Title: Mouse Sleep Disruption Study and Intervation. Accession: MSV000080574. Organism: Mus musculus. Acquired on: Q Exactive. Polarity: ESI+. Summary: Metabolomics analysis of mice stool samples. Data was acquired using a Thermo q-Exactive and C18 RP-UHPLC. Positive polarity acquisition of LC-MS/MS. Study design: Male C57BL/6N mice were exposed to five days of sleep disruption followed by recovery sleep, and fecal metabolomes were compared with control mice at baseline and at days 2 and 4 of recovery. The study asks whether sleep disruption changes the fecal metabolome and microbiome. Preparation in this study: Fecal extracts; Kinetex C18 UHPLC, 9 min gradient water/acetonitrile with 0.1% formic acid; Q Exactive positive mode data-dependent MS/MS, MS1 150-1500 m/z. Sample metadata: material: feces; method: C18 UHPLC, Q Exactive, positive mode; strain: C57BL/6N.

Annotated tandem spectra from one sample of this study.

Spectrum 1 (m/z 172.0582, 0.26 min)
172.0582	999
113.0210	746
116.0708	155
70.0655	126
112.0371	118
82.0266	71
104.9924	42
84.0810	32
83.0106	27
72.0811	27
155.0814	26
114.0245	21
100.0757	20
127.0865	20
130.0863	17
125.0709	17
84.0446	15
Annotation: Ion C5H11NNaO4+, likely [M+Na]+ of C5H11NO4; structure open. Likely class: Organooxygen compounds.
Chance of each structure for C5H11NO4 [M+Na]+: 3-amino-5-(hydroxymethyl)oxolane-2,4-diol, NC1C(O)OC(CO)C1O: 8% | beta-lyxofuranosylamine, NC1OC(CO)C(O)C1O: 6% | 4-amino-4-deoxy-arabinopyranose, NC1COC(O)C(O)C1O: 3% | something else: 83%
Annotated peaks: 70.0655: C4H8N+ | 82.0266: C2H5NNaO+ loss of C3H6O3 | 112.0371: C3H7NNaO2+ loss of C2H4O2 | 113.0210: C3H6NaO3+ loss of C2H5NO | 172.0582: C5H11NNaO4+ precursor

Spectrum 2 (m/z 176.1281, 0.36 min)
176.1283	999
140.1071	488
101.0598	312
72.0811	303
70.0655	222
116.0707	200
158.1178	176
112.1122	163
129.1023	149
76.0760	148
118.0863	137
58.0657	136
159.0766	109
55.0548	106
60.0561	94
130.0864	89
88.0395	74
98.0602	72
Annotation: Ion C8H18NO3+, likely [M+H]+ of C8H17NO3; structure open.
Chance of each structure for C8H17NO3 [M+H]+: 5-(2-hydroxypropylamino)pentanoic acid, CC(O)CNCCCCC(=O)O: 33% | 5-(1-hydroxypropan-2-ylamino)pentanoic acid, CC(CO)NCCCCC(=O)O: 6% | something else: 61%
Annotated peaks: 55.0548: C4H7+ | 58.0657: C3H8N+ | 70.0655: C4H8N+ | 72.0811: C4H10N+ | 76.0760: C3H10NO+ | 88.0395: C3H6NO2+ loss of C5H12O | 98.0602: C5H8NO+ loss of C3H10O2 | 101.0598: C5H9O2+ loss of C3H9NO | 112.1122: C7H14N+ loss of CH2O2 + H2O | 116.0707: C5H10NO2+ loss of C3H8O | 118.0863: C5H12NO2+ loss of C3H6O | 130.0864: C6H12NO2+ loss of C2H6O | 140.1071: C8H14NO+ loss of 2 H2O | 158.1178: C8H16NO2+ loss of H2O | 176.1283: C8H18NO3+ precursor

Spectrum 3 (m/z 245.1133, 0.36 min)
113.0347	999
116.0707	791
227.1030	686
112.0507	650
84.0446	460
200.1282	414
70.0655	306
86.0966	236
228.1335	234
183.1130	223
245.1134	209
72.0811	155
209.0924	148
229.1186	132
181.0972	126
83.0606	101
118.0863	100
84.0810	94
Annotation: The ion is C10H17N2O5+. Likely class: Carboxylic acids and derivatives.
Annotated peaks: 70.0655: C4H8N+ | 72.0811: C4H10N+ | 83.0606: C4H7N2+ | 84.0446: C4H6NO+ | 84.0810: C5H10N+ | 86.0966: C5H12N+ | 113.0347: C4H5N2O2+ | 116.0707: C5H10NO2+ | 118.0863: C5H12NO2+ | 181.0972: C9H13N2O2+ loss of CH2O2 + H2O | 183.1130: C9H15N2O2+ loss of CH2O3 | 209.0924: C10H13N2O3+ loss of 2 H2O | 227.1030: C10H15N2O4+ loss of H2O | 245.1134: C10H17N2O5+ precursor

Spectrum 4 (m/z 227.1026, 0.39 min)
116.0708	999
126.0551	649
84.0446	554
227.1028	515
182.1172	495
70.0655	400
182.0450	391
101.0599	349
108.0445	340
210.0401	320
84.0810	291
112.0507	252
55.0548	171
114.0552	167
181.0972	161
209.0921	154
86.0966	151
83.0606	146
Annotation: The ion is C10H15N2O4+. Likely class: Carboxylic acids and derivatives.
Annotated peaks: 55.0548: C4H7+ | 70.0655: C4H8N+ | 83.0606: C4H7N2+ | 84.0446: C4H6NO+ | 84.0810: C5H10N+ | 86.0966: C5H12N+ | 101.0599: C5H9O2+ | 108.0445: C6H6NO+ | 114.0552: C5H8NO2+ | 116.0708: C5H10NO2+ | 126.0551: C6H8NO2+ | 181.0972: C9H13N2O2+ loss of CH2O2 | 182.0450: C8H8NO4+ loss of C2H7N | 209.0921: C10H13N2O3+ loss of H2O | 227.1028: C10H15N2O4+ precursor

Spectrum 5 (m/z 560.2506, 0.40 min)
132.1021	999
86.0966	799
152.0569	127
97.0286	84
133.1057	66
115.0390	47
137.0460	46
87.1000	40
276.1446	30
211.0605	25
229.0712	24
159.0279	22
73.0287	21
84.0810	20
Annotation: Not annotated.

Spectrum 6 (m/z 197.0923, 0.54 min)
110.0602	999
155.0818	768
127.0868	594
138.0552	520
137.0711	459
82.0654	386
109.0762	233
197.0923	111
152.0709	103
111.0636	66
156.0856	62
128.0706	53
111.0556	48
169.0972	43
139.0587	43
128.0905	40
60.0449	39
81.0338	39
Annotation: The ion is C9H13N2O3+.
Annotated peaks: 82.0654: C5H8N+ | 109.0762: C6H9N2+ loss of C3H4O3 | 110.0602: C6H8NO+ loss of C3H5NO2 | 111.0556: C5H7N2O+ loss of C4H6O2 | 127.0868: C6H11N2O+ loss of C3H2O2 | 128.0706: C6H10NO2+ loss of C3H3NO | 137.0711: C7H9N2O+ loss of C2H4O2 | 138.0552: C7H8NO2+ loss of C2H5NO | 152.0709: C8H10NO2+ loss of CH3NO | 155.0818: C7H11N2O2+ loss of C2H2O | 169.0972: C8H13N2O2+ loss of CO | 197.0923: C9H13N2O3+ precursor

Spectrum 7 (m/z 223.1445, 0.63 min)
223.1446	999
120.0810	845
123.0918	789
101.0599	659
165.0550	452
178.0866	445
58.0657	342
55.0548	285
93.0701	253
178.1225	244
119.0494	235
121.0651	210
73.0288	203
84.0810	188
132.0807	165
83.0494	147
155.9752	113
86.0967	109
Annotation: The ion is C12H19N2O2+.
Annotated peaks: 55.0548: C4H7+ | 58.0657: C3H8N+ | 73.0288: C3H5O2+ | 83.0494: C5H7O+ | 84.0810: C5H10N+ | 86.0967: C5H12N+ | 93.0701: C7H9+ | 101.0599: C5H9O2+ | 119.0494: C8H7O+ | 120.0810: C8H10N+ | 121.0651: C8H9O+ | 123.0918: C7H11N2+ | 132.0807: C9H10N+ loss of C3H9NO2 | 178.0866: C10H12NO2+ loss of C2H7N | 178.1225: C11H16NO+ loss of CH3NO | 223.1446: C12H19N2O2+ precursor

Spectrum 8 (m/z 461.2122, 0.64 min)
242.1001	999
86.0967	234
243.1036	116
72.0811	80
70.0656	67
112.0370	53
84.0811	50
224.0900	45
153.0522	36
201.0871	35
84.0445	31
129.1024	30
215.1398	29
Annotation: The ion is C18H34N2NaO10+.
Annotated peaks: 70.0656: C4H8N+ | 72.0811: C4H10N+ | 84.0811: C5H10N+ | 86.0967: C5H12N+ | 112.0370: C3H7NNaO2+ | 224.0900: C9H15NNaO4+ | 242.1001: C9H17NNaO5+

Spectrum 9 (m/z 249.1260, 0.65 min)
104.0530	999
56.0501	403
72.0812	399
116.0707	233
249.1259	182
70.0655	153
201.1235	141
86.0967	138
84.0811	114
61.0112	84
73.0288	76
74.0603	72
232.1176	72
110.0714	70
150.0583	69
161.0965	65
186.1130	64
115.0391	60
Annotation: [M+H]+ of C10H20N2O3S. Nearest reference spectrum met-val, O=C(NC(C(=O)O)C(C)C)C(N)CCSC; the fit is partial, so an isomer is as likely. Class: Organic acids and derivatives / Carboxylic acids and derivatives.
Annotated peaks: 56.0501: C3H6N+ | 61.0112: C2H5S+ | 70.0655: C4H8N+ | 72.0812: C4H10N+ | 74.0603: C3H8NO+ | 84.0811: C5H10N+ | 86.0967: C5H12N+ | 104.0530: C4H10NS+ | 116.0707: C5H10NO2+ | 201.1235: C9H17N2O3+ loss of CH4S | 249.1259: C10H21N2O3S+ precursor

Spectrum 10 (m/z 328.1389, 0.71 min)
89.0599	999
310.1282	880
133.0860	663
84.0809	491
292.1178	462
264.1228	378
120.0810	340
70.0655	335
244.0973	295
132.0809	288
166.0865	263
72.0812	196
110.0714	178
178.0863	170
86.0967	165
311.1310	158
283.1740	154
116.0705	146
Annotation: Ion C15H22NO7+, likely [M+H]+ of C15H21NO7; structure open.
Annotated peaks: 70.0655: C4H8N+ | 72.0812: C4H10N+ | 84.0809: C5H10N+ | 86.0967: C5H12N+ | 89.0599: C4H9O2+ | 116.0705: C5H10NO2+ | 120.0810: C8H10N+ | 132.0809: C9H10N+ | 133.0860: C6H13O3+ | 166.0865: C9H12NO2+ | 178.0863: C10H12NO2+ | 244.0973: C14H14NO3+ loss of CH8O4 | 264.1228: C14H18NO4+ loss of CH2O2 + H2O | 292.1178: C15H18NO5+ loss of 2 H2O | 310.1282: C15H20NO6+ loss of H2O

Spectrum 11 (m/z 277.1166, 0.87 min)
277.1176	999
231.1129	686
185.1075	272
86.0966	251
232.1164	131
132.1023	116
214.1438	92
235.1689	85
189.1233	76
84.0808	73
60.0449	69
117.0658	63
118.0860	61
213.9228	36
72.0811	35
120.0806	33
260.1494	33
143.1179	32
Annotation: Ion C14H17N2O4+, likely [M+H]+ of C14H16N2O4; structure open. Likely class: Carboxylic acids and derivatives.
Annotated peaks: 60.0449: C2H6NO+ | 72.0811: C4H10N+ | 84.0808: C5H10N+ | 86.0966: C5H12N+ | 117.0658: C4H9N2O2+ | 118.0860: C5H12NO2+ | 120.0806: C8H10N+ | 185.1075: C12H13N2+ loss of C2H4O4 | 231.1129: C13H15N2O2+ loss of CH2O2 | 277.1176: C14H17N2O4+ precursor

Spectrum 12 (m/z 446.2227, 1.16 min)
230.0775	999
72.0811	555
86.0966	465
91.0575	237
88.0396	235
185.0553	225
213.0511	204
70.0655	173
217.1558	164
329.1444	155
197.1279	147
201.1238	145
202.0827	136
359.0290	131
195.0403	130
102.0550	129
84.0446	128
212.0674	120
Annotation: Ion C18H32N5O8+, likely [M+H]+ of C18H31N5O8; structure open.
Annotated peaks: 70.0655: C4H8N+ | 72.0811: C4H10N+ | 84.0446: C4H6NO+ | 86.0966: C5H12N+ | 88.0396: C3H6NO2+ | 102.0550: C4H8NO2+ | 185.0553: C7H9N2O4+ | 195.0403: C8H7N2O4+ | 197.1279: C10H17N2O2+ | 201.1238: C9H17N2O3+ | 202.0827: C7H12N3O4+ | 212.0674: C8H10N3O4+ | 213.0511: C8H9N2O5+ | 217.1558: C10H21N2O3+ | 230.0775: C8H12N3O5+ | 329.1444: C13H21N4O6+

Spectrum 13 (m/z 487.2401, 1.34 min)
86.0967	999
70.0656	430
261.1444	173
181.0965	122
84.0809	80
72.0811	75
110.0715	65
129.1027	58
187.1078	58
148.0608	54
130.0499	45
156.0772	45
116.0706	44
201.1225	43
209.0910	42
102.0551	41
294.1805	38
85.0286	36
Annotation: Ion C21H35N4O9+, likely [M+H]+ of C21H34N4O9; structure open.
Chance of each structure for C21H34N4O9 [M+H]+: CC(C)CC(NC(=O)C1CCCN1C(=O)C(N)CCC(=O)O)C(=O)NC(CCC(=O)O)C(=O)O (in silico): 7% | CCC(C)C(NC(=O)C1CCCN1C(=O)C(N)CCC(=O)O)C(=O)NC(CCC(=O)O)C(=O)O (in silico): 3% | something else: 90%
Annotated peaks: 70.0656: C4H8N+ | 72.0811: C4H10N+ | 84.0809: C5H10N+ | 86.0967: C5H12N+ | 102.0551: C4H8NO2+ | 110.0715: C5H8N3+ | 116.0706: C5H10NO2+ | 129.1027: C6H13N2O+ | 130.0499: C5H8NO3+ | 148.0608: C5H10NO4+ | 156.0772: C6H10N3O2+ | 181.0965: C9H13N2O2+ | 187.1078: C8H15N2O3+ | 201.1225: C9H17N2O3+ | 209.0910: C10H13N2O3+ | 261.1444: C11H21N2O5+

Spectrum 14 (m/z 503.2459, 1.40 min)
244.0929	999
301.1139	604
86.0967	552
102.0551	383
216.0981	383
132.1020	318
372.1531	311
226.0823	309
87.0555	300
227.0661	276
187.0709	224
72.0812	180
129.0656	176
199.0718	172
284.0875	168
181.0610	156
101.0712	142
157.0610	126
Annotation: Ion C20H35N6O9+, likely [M+H]+ of C20H34N6O9; structure open.
Annotated peaks: 72.0812: C4H10N+ | 86.0967: C5H12N+ | 87.0555: C3H7N2O+ | 101.0712: C4H9N2O+ | 102.0551: C4H8NO2+ | 129.0656: C5H9N2O2+ | 132.1020: C6H14NO2+ | 157.0610: C6H9N2O3+ | 181.0610: C8H9N2O3+ | 187.0709: C7H11N2O4+ | 216.0981: C8H14N3O4+ | 226.0823: C9H12N3O4+ | 227.0661: C9H11N2O5+ | 244.0929: C9H14N3O5+ | 284.0875: C11H14N3O6+ | 301.1139: C11H17N4O6+

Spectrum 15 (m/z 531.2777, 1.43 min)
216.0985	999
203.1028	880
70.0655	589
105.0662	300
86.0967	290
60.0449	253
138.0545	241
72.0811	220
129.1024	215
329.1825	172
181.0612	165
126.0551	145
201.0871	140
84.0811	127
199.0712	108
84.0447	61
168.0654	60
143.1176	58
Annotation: Ion C22H39N6O9+, likely [M+H]+ of C22H38N6O9; structure open. Likely class: Polypeptides.
Annotated peaks: 60.0449: C2H6NO+ | 70.0655: C4H8N+ | 72.0811: C4H10N+ | 84.0447: C4H6NO+ | 84.0811: C5H10N+ | 86.0967: C5H12N+ | 105.0662: C3H9N2O2+ | 126.0551: C6H8NO2+ | 129.1024: C6H13N2O+ | 138.0545: C7H8NO2+ | 143.1176: C7H15N2O+ | 168.0654: C8H10NO3+ | 181.0612: C8H9N2O3+ | 199.0712: C8H11N2O4+ | 201.0871: C8H13N2O4+ | 203.1028: C8H15N2O4+ | 216.0985: C8H14N3O4+

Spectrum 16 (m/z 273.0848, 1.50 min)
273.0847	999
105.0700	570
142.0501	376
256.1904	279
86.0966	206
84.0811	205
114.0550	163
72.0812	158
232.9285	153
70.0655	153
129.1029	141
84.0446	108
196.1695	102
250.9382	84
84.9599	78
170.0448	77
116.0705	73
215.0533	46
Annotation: The ion is C12H14N2NaO4+. Another ion of the same compound would help confirm this.
Annotated peaks: 70.0655: C4H8N+ | 72.0812: C4H10N+ | 84.0446: C4H6NO+ | 84.0811: C5H10N+ | 105.0700: C8H9+ | 114.0550: C5H8NO2+ | 116.0705: C5H10NO2+ | 142.0501: C6H8NO3+ | 170.0448: C7H8NO4+ | 273.0847: C12H14N2NaO4+ precursor

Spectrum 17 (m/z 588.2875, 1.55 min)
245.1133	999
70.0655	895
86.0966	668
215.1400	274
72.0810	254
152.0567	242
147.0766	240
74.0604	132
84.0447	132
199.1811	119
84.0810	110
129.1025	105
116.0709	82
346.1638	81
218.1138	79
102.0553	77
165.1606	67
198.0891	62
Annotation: Ion C25H42N5O11+, likely [M+H]+ of C25H41N5O11; structure open. Likely class: Polypeptides.
Chance of each structure for C25H41N5O11 [M+H]+: CCC(C)C(NC(=O)C(N)CCC(=O)O)C(=O)NC(C(=O)N1CCCC1C(=O)NC(CCC(=O)O)C(=O)O)C(C)O (in silico): 14% | CC(C)CC(NC(=O)C(N)CCC(=O)O)C(=O)NC(C(=O)N1CCCC1C(=O)NC(CCC(=O)O)C(=O)O)C(C)O (in silico): 4% | something else: 82%
Annotated peaks: 70.0655: C4H8N+ | 72.0810: C4H10N+ | 74.0604: C3H8NO+ | 84.0447: C4H6NO+ | 84.0810: C5H10N+ | 86.0966: C5H12N+ | 102.0553: C4H8NO2+ | 116.0709: C5H10NO2+ | 129.1025: C6H13N2O+ | 147.0766: C5H11N2O3+ | 152.0567: C5H6N5O+ | 199.1811: C11H23N2O+ | 215.1400: C10H19N2O3+ | 218.1138: C8H16N3O4+ | 245.1133: C10H17N2O5+

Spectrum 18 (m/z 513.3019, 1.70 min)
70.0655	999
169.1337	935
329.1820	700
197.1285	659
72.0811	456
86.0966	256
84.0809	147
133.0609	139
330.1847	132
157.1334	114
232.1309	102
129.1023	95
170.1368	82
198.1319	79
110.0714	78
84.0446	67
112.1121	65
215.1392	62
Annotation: Ion C23H41N6O7+, likely [M+H]+ of C23H40N6O7; structure open. Likely class: Polypeptides.
Chance of each structure for C23H40N6O7 [M+H]+: CCC(C)C(NC(=O)C(C)N)C(=O)N1CCCC1C(=O)NC(C(=O)NC(CC(N)=O)C(=O)O)C(C)C (in silico): 8% | CC(C)CC(NC(=O)C(C)N)C(=O)N1CCCC1C(=O)NC(C(=O)NC(CC(N)=O)C(=O)O)C(C)C (in silico): 4% | something else: 88%
Annotated peaks: 70.0655: C4H8N+ | 72.0811: C4H10N+ | 84.0446: C4H6NO+ | 84.0809: C5H10N+ | 86.0966: C5H12N+ | 110.0714: C5H8N3+ | 112.1121: C7H14N+ | 129.1023: C6H13N2O+ | 133.0609: C4H9N2O3+ | 157.1334: C8H17N2O+ | 169.1337: C9H17N2O+ | 197.1285: C10H17N2O2+ | 215.1392: C10H19N2O3+ | 329.1820: C14H25N4O5+

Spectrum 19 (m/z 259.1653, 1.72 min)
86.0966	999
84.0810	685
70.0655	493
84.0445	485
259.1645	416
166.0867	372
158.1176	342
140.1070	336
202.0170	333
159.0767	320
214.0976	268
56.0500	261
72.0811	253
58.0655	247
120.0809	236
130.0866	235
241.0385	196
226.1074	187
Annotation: Ion C12H23N2O4+, likely [M+H]+ of C12H22N2O4; structure open.
Annotated peaks: 56.0500: C3H6N+ | 58.0655: C3H8N+ | 70.0655: C4H8N+ | 72.0811: C4H10N+ | 84.0445: C4H6NO+ | 84.0810: C5H10N+ | 86.0966: C5H12N+ | 120.0809: C8H10N+ | 130.0866: C6H12NO2+ | 140.1070: C8H14NO+ | 158.1176: C8H16NO2+ | 159.0767: C6H11N2O3+ | 166.0867: C9H12NO2+ loss of C3H11NO2 | 259.1645: C12H23N2O4+ precursor

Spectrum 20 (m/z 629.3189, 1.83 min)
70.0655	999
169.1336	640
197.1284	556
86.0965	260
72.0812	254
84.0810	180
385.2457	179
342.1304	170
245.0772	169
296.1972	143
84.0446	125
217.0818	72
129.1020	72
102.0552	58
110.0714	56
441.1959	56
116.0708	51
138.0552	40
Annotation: Ion C27H45N6O11+, likely [M+H]+ of C27H44N6O11; structure open. Likely class: Polypeptides.
Chance of each structure for C27H44N6O11 [M+H]+: CC(NC(=O)C(NC(=O)C(NC(=O)C1CCCN1C(=O)C(CCC(=O)O)NC(=O)C(N)CC(=O)O)C(C)C)C(C)C)C(=O)O (in silico): 13% | something else: 87%
Annotated peaks: 70.0655: C4H8N+ | 72.0812: C4H10N+ | 84.0446: C4H6NO+ | 84.0810: C5H10N+ | 86.0965: C5H12N+ | 102.0552: C4H8NO2+ | 110.0714: C5H8N3+ | 116.0708: C5H10NO2+ | 129.1020: C6H13N2O+ | 138.0552: C7H8NO2+ | 169.1336: C9H17N2O+ | 197.1284: C10H17N2O2+ | 217.0818: C8H13N2O5+ | 296.1972: C15H26N3O3+ | 342.1304: C14H20N3O7+

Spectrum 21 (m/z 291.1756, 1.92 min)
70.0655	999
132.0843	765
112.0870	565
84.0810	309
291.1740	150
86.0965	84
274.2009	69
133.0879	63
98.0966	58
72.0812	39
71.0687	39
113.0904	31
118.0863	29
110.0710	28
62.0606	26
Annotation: Ion C13H27N2O3S+, likely [M+H]+ of C13H26N2O3S; structure open. Likely class: Carboxylic acids and derivatives.
Annotated peaks: 70.0655: C4H8N+ | 84.0810: C5H10N+ | 86.0965: C5H12N+ | 98.0966: C6H12N+ | 132.0843: C6H14NS+ | 291.1740: C13H27N2O3S+ precursor

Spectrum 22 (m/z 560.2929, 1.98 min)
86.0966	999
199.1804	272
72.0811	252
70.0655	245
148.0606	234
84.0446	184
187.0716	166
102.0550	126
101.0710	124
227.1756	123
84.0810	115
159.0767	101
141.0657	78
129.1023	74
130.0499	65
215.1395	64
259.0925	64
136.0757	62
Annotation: Ion C24H42N5O10+, likely [M+H]+ of C24H41N5O10; structure open. Likely class: Polypeptides.
Annotated peaks: 70.0655: C4H8N+ | 72.0811: C4H10N+ | 84.0446: C4H6NO+ | 84.0810: C5H10N+ | 86.0966: C5H12N+ | 101.0710: C4H9N2O+ | 102.0550: C4H8NO2+ | 129.1023: C6H13N2O+ | 130.0499: C5H8NO3+ | 136.0757: C8H10NO+ | 141.0657: C6H9N2O2+ | 148.0606: C5H10NO4+ | 159.0767: C6H11N2O3+ | 187.0716: C7H11N2O4+ | 199.1804: C11H23N2O+ | 215.1395: C10H19N2O3+ | 227.1756: C12H23N2O2+ | 259.0925: C10H15N2O6+

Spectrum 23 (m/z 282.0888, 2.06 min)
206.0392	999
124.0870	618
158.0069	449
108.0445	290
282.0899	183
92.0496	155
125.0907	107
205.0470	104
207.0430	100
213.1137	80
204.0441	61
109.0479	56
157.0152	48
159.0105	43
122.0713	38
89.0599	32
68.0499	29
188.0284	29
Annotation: No annotation.

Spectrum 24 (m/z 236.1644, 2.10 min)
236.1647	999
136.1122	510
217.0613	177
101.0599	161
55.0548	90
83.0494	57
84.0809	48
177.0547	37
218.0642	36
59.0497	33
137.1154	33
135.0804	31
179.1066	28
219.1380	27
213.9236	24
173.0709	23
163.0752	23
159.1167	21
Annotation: The ion is C14H22NO2+.
Annotated peaks: 55.0548: C4H7+ | 59.0497: C3H7O+ | 83.0494: C5H7O+ | 84.0809: C5H10N+ | 101.0599: C5H9O2+ | 135.0804: C9H11O+ | 136.1122: C9H14N+ | 159.1167: C12H15+ loss of C2H7NO2 | 163.0752: C10H11O2+ loss of C4H11N | 179.1066: C11H15O2+ loss of C3H7N | 219.1380: C14H19O2+ loss of NH3 | 236.1647: C14H22NO2+ precursor

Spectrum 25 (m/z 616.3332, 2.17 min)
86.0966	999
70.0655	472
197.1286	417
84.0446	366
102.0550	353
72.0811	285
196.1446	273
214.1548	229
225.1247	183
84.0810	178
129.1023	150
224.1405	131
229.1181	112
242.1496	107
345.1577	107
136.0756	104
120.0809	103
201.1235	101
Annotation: Ion C26H46N7O10+, likely [M+H]+ of C26H45N7O10; structure open.
Annotated peaks: 70.0655: C4H8N+ | 72.0811: C4H10N+ | 84.0446: C4H6NO+ | 84.0810: C5H10N+ | 86.0966: C5H12N+ | 102.0550: C4H8NO2+ | 120.0809: C8H10N+ | 129.1023: C6H13N2O+ | 136.0756: C8H10NO+ | 196.1446: C10H18N3O+ | 197.1286: C10H17N2O2+ | 201.1235: C9H17N2O3+ | 214.1548: C10H20N3O2+ | 224.1405: C11H18N3O2+ | 225.1247: C11H17N2O3+ | 229.1181: C10H17N2O4+ | 242.1496: C11H20N3O3+ | 345.1577: C19H23NO5+•

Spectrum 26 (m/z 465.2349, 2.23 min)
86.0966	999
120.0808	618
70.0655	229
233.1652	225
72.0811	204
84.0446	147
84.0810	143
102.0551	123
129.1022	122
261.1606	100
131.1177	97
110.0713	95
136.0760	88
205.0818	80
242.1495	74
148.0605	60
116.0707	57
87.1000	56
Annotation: Ion C22H33N4O7+, likely [M+H]+ of C22H32N4O7; structure open. Likely class: Polypeptides.
Annotated peaks: 70.0655: C4H8N+ | 72.0811: C4H10N+ | 84.0446: C4H6NO+ | 84.0810: C5H10N+ | 86.0966: C5H12N+ | 102.0551: C4H8NO2+ | 110.0713: C5H8N3+ | 116.0707: C5H10NO2+ | 120.0808: C8H10N+ | 129.1022: C6H13N2O+ | 131.1177: C6H15N2O+ | 136.0760: C8H10NO+ | 148.0605: C5H10NO4+ | 205.0818: C7H13N2O5+ | 233.1652: C14H21N2O+ | 242.1495: C11H20N3O3+ | 261.1606: C15H21N2O2+

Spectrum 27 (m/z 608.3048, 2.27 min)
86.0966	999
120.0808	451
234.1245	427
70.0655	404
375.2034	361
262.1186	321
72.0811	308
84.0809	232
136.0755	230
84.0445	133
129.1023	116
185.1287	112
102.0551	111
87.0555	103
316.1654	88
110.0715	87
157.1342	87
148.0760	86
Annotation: Ion C27H42N7O9+, likely [M+H]+ of C27H41N7O9; structure open. Likely class: Polypeptides.
Annotated peaks: 70.0655: C4H8N+ | 72.0811: C4H10N+ | 84.0445: C4H6NO+ | 84.0809: C5H10N+ | 86.0966: C5H12N+ | 87.0555: C3H7N2O+ | 102.0551: C4H8NO2+ | 110.0715: C5H8N3+ | 120.0808: C8H10N+ | 129.1023: C6H13N2O+ | 136.0755: C8H10NO+ | 148.0760: C9H10NO+ | 157.1342: C8H17N2O+ | 185.1287: C9H17N2O2+ | 234.1245: C12H16N3O2+ | 262.1186: C13H16N3O3+ | 316.1654: C17H22N3O3+

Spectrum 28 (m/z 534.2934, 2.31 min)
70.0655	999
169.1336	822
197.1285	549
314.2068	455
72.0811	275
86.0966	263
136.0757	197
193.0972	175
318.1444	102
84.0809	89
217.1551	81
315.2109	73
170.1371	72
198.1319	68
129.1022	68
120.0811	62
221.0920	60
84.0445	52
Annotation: Ion C26H40N5O7+, likely [M+H]+ of C26H39N5O7; structure open.
Chance of each structure for C26H39N5O7 [M+H]+: CC(C)C(NC(=O)C(NC(=O)C1CCCN1C(=O)C(Cc1ccc(O)cc1)NC(=O)CN)C(C)C)C(=O)O (in silico): 19% | something else: 81%
Annotated peaks: 70.0655: C4H8N+ | 72.0811: C4H10N+ | 84.0445: C4H6NO+ | 84.0809: C5H10N+ | 86.0966: C5H12N+ | 120.0811: C8H10N+ | 129.1022: C6H13N2O+ | 136.0757: C8H10NO+ | 169.1336: C9H17N2O+ | 193.0972: C10H13N2O2+ | 197.1285: C10H17N2O2+ | 217.1551: C10H21N2O3+ | 221.0920: C11H13N2O3+ | 314.2068: C15H28N3O4+ | 318.1444: C16H20N3O4+

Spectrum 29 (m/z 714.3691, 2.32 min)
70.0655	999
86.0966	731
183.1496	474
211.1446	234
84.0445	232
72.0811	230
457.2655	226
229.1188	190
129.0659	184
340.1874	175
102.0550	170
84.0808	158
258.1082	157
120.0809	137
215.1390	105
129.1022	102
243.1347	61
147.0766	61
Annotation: Ion C31H52N7O12+, likely [M+H]+ of C31H51N7O12; structure open. Likely class: Carboxylic acids and derivatives.
Annotated peaks: 70.0655: C4H8N+ | 72.0811: C4H10N+ | 84.0445: C4H6NO+ | 84.0808: C5H10N+ | 86.0966: C5H12N+ | 102.0550: C4H8NO2+ | 120.0809: C8H10N+ | 129.0659: C5H9N2O2+ | 129.1022: C6H13N2O+ | 147.0766: C5H11N2O3+ | 183.1496: C10H19N2O+ | 211.1446: C11H19N2O2+ | 215.1390: C10H19N2O3+ | 258.1082: C10H16N3O5+
